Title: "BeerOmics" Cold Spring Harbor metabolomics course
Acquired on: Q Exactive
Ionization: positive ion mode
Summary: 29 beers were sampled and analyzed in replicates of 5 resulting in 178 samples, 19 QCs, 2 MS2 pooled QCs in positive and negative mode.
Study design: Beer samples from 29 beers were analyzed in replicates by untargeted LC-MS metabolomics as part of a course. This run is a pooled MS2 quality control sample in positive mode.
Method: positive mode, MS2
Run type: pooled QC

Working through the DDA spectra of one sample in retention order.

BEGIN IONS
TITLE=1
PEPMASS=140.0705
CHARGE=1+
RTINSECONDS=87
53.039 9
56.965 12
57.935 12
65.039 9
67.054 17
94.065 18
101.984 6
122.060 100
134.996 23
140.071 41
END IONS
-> Likely formula C7H9NO2 ([M+H]+, ion C7H10NO2+). Confidence 0.93.
Annotated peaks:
53.039: C4H5+
65.039: C5H5+
67.054: C5H7+
94.065: C6H8N+
122.060: C7H8NO+
140.071: precursor
Possible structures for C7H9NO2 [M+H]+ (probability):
6-(2-hydroxyethyl)pyridin-3-ol, OCCc1ccc(O)cn1, p=0.17
2-(Hydroxymethyl)-6-methylpyridin-3-ol, Cc1ccc(O)c(CO)n1, p=0.15
not listed, p=0.68

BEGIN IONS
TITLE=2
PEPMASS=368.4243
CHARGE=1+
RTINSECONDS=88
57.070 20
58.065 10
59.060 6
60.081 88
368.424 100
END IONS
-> Ion formula C25H54N+; adduct and structure open. Likely class: Organonitrogen compounds. Confidence 0.99.
Annotated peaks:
57.070: C4H9+
58.065: C3H8N+
60.081: C3H10N+
368.424: precursor

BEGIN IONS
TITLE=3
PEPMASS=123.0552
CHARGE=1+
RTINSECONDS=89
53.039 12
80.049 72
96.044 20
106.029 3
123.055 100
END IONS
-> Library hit: Nicotinamide; C6H6N2O; [M+H]+; c1cncc(C(N)=O)c1.
Annotated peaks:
53.039: C4H5+
80.049: C5H6N+
96.044: C5H6NO+
106.029: C6H4NO+
123.055: precursor

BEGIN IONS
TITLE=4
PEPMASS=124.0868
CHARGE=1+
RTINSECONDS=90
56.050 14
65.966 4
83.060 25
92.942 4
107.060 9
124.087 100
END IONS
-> Ion formula C6H10N3+; adduct and structure open. Confidence 1.00.
Annotated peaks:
56.050: C3H6N+
83.060: C4H7N2+
107.060: C6H7N2+
124.087: precursor

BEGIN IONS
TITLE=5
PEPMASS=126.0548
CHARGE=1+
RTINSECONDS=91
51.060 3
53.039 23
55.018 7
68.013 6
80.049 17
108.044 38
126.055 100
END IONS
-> Ion formula C6H8NO2+; adduct and structure open. Confidence 1.00.
Annotated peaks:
53.039: C4H5+
55.018: C3H3O+
68.013: C3H2NO+
80.049: C5H6N+
108.044: C6H6NO+
126.055: precursor

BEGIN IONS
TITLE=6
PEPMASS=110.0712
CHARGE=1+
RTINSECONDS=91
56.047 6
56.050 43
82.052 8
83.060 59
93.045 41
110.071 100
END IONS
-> Likely formula C5H7N3 ([M+H]+, ion C5H8N3+). Confidence 0.93.
Annotated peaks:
56.050: C3H6N+
83.060: C4H7N2+
93.045: C5H5N2+
110.071: precursor
Possible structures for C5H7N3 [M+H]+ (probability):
2,3-Diaminopyridine, Nc1cccnc1N, p=0.07
2,4-diaminopyridine, Nc1ccnc(N)c1, p=0.06
3,4-diaminopyridine, N=c1cc[nH]cc1N, p=0.04
not listed, p=0.83

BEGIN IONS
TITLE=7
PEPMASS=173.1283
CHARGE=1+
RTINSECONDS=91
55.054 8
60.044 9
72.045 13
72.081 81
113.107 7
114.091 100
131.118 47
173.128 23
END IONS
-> [M+H]+, C8H16N2O2, CC(=O)NCCCCNC(C)=O, N-(4-acetamidobutyl)acetamide [level 2].
Annotated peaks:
55.054: C4H7+
60.044: C2H6NO+
72.045: C3H6NO+
72.081: C4H10N+
113.107: C6H13N2+
114.091: C6H12NO+ (piece *CCCCNC(C)=O)
131.118: C6H15N2O+
173.128: precursor

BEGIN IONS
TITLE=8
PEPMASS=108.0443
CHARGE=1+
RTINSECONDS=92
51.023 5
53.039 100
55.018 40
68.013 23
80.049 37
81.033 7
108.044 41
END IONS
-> Tentative composition C6H6NO+. Confidence 0.86.
Annotated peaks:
51.023: C4H3+
53.039: C4H5+
55.018: C3H3O+
68.013: C3H2NO+
80.049: C5H6N+
81.033: C5H5O+
108.044: precursor
